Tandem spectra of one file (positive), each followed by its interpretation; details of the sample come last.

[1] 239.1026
strong (>30%): 136.099 [C8H12N2+•] 140.070 [C7H10NO2+ loss of C4H5NO2] 147.091 [C9H11N2+ loss of C2H4O4] 193.097 [C10H13N2O2+ loss of CH2O2] 239.103 [C11H15N2O4+ (precursor)]
medium (5-30%): 70.065 [C4H8N+ loss of C7H7NO4] 89.059 [C4H9O2+ loss of C7H6N2O2] 94.029 [C5H4NO+ loss of C6H11NO3] 112.076 [C6H10NO+ loss of C5H5NO3] 135.091 [C8H11N2+ loss of C3H4O4] 149.107 [C9H13N2+ loss of C2H2O4] 175.086 [C10H11N2O+ loss of CH2O2 + H2O] 195.112 [C10H15N2O2+ loss of CO2] 211.108 [C10H15N2O3+ loss of CO]
What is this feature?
C11H15N2O4+; most likely C11H14N2O4 as [M+H]+. No structure assigned. Eluted at 3.0 min.

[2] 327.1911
strong (>30%): 69.070 [C5H9+] 89.059 [C4H9O2+] 111.055 [C5H7N2O+] 141.066 [C6H9N2O2+ loss of C10H18O3]
medium (5-30%): 84.044 [C4H6NO+] 84.080 [C5H10N+] 85.028 [C4H5O2+] 95.060 [C5H7N2+] 123.055 [C6H7N2O+] 133.086 [C6H13O3+ loss of C10H14N2O2] 165.079 253.081 279.171 309.182
What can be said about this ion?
Best ion formula, uncertain: C16H27N2O5+. Eluted at 3.0 min.

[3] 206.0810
strong (>30%): 160.075 [C10H10NO+ loss of CH2O2] 162.091 [C10H12NO+ loss of CO2] 206.081 [C11H12NO3+ (precursor)]
medium (5-30%): 55.018 [C3H3O+ loss of C8H9NO2] 56.049 [C3H6N+ loss of C8H6O3] 69.033 [C4H5O+ loss of C7H7NO2] 94.065 [C6H8N+ loss of C5H4O3] 106.065 [C7H8N+ loss of C4H4O3] 118.065 [C8H8N+ loss of C3H4O3] 132.080 [C9H10N+ loss of C2H2O3] 134.096 [C9H12N+ loss of C2O3] 135.067 136.075 [C8H10NO+ loss of C3H2O2] 178.086 [C10H12NO2+ loss of CO]
What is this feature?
Ion formula C11H12NO3+; adduct and structure open. Eluted at 3.2 min.

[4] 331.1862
strong (>30%): 86.096 [C5H12N+] 154.086 [C8H12NO2+ loss of C7H15NO4]
medium (5-30%): 69.070 [C5H9+] 84.044 [C4H6NO+] 88.075 [C4H10NO+] 126.091 [C7H12NO+] 130.050 [C5H8NO3+] 132.102 [C6H14NO2+ loss of C9H13NO4] 170.117 [C9H16NO2+ loss of C6H11NO4] 198.112 [C10H16NO3+ loss of C5H11NO3] 200.092 [C9H14NO4+ loss of C6H13NO2] 244.119
weak (<5%): 108.080 [C7H10N+]
What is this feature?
C15H27N2O6+; most likely C15H26N2O6 as [M+H]+. No structure assigned. Eluted at 3.1 min.

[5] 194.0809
strong (>30%): 58.065 [C3H8N+ loss of C7H4O3] 130.065 [C9H8N+ loss of CH2O2 + H2O] 135.044 [C8H7O2+ loss of C2H5NO] 148.076 [C9H10NO+ loss of CH2O2]
medium (5-30%): 80.049 81.033 103.054 [C8H7+ loss of C2H5NO3] 107.049 [C7H7O+ loss of C3H5NO2] 108.044 118.066 120.081 133.052 176.071 [C10H10NO2+ loss of H2O] 194.081 [C10H12NO3+ (precursor)]
What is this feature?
Level 3: related to the [M+H]+ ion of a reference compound, CC(O)CNC(C(=O)O)c1ccccc1, with -CH4 (-16.0313 Da). 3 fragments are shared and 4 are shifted. Likely C10H11NO3, observed as [M+H]+. The formula is firmer than the structure. Eluted at 3.2 min.

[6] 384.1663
strong (>30%): 110.071 [C5H8N3+] 156.076 [C6H10N3O2+]
medium (5-30%): 102.091 [C5H12NO+] 159.091 [C10H11N2+] 201.102 [C12H13N2O+ loss of C7H9N3O3]
weak (<5%): 187.087 [C11H11N2O+ loss of C8H11N3O3]
Annotation?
C19H22N5O4+; most likely C19H21N5O4 as [M+H]+. No structure assigned. Eluted at 3.1 min.
Chance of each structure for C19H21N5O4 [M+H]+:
- CC(=O)NC(Cc1c[nH]c2ccccc12)C(=O)NC(Cc1cnc[nH]1)C(=O)O (in silico) 0.23
- none of these 0.77

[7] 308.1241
strong (>30%): 135.091 [C8H11N2+ loss of C6H7NO5]
medium (5-30%): 84.044 [C4H6NO+] 86.060 [C4H8NO+] 94.065 [C6H8N+] 133.076 [C8H9N2+ loss of C6H9NO5] 151.086 [C8H11N2O+ loss of C6H7NO4] 154.122 161.108 [C10H13N2+ loss of C4H5NO5] 200.128 216.113 [C12H14N3O+ loss of C2H4O4] 262.118 [C13H16N3O3+ loss of CH2O2] 264.134 [C13H18N3O3+ loss of CO2] 308.125 [C14H18N3O5+ (precursor)]
weak (<5%): 220.096 [C12H14NO3+ loss of C2H4N2O2]
Which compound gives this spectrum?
C14H18N3O5+; most likely C14H17N3O5 as [M+H]+. No structure assigned. Eluted at 3.1 min.

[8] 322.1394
strong (>30%): 147.092 [C9H11N2+ loss of C6H9NO5] 230.129 [C13H16N3O+ loss of C2H4O4] 258.124 [C14H16N3O2+ loss of CH2O2 + H2O] 276.134 [C14H18N3O3+ loss of CH2O2] 322.140 [C15H20N3O5+ (precursor)]
medium (5-30%): 121.075 [C7H9N2+] 135.092 [C8H11N2+ loss of C7H9NO5] 148.100 149.107 [C9H13N2+ loss of C6H7NO5] 175.087 [C10H11N2O+ loss of C5H9NO4] 191.105 193.097 [C10H13N2O2+ loss of C5H7NO3] 195.113 [C10H15N2O2+ loss of C5H5NO3] 304.129 [C15H18N3O4+ loss of H2O]
Identity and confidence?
C15H20N3O5+; most likely C15H19N3O5 as [M+H]+. No structure assigned. Eluted at 3.2 min.

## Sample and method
Sample origin: Amycolatopsis japonicum
Mass spectrometer: Orbitrap ID-X
Study design: Spatial metabolomics of Amycolatopsis japonicum on agar plates interacting with different soil bacterial strains. The design compares a strain with a deletion of the EDDS biosynthesis gene with a strain of Sp44 as interaction partners, sampled at several positions on the plate.
Preparation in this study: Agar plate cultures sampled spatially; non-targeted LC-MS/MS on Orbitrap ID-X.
Setting: agar plate
Title: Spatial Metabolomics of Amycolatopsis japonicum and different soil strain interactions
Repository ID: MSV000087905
